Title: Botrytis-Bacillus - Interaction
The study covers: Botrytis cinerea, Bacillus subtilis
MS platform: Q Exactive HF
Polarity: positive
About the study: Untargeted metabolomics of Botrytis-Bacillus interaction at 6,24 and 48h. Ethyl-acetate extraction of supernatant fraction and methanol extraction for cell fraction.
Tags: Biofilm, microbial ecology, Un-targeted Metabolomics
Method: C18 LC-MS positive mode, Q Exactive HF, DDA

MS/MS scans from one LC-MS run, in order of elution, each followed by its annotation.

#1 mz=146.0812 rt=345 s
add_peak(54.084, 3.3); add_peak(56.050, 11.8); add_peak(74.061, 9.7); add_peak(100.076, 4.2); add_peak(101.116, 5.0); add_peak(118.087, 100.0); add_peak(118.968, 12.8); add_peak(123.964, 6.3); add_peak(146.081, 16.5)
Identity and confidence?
C6H12NO3+; most likely C6H11NO3 as [M+H]+. No structure assigned. Estimated probability 0.90.
Ranked candidates: 4-(2-hydroxyethyl)morpholin-2-one, O=C1CN(CCO)CCO1 as [M+H]+ (0.20); Bicine, O=C(O)CN(CCO)CCO as [M+H-H2O]+ (0.19); 3-(2-hydroxyethylamino)oxolan-2-one, O=C1OCCC1NCCO as [M+H]+ (0.04); other (0.57)
Peak formulas, by exact mass: 146.081 = C6H12NO3+ precursor; 118.087 = C5H12NO2+; 100.076 = C5H10NO+; 74.061 = C3H8NO+; 56.050 = C3H6N+

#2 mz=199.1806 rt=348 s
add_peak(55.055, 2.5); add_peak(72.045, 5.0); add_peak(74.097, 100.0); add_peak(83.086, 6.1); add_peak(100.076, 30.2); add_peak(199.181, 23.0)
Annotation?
C11H23N2O+; most likely C11H22N2O as [M+H]+. No structure assigned. Class: Organic carbonic acids and derivatives. Estimated probability 0.96.
Ranked candidates for C11H22N2O [M+H]+: 3-cyclohexyl-1,1-diethylurea, CCN(CC)C(=O)NC1CCCCC1 (0.20); other (0.80)
Peak formulas, by exact mass: 199.181 = C11H23N2O+ precursor; 100.076 = C5H10NO+; 83.086 = C6H11+; 74.097 = C4H12N+; 72.045 = C3H6NO+

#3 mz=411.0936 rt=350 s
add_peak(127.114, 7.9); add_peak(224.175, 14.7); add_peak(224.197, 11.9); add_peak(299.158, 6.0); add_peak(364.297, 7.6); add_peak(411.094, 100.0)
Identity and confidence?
No confident match or formula.
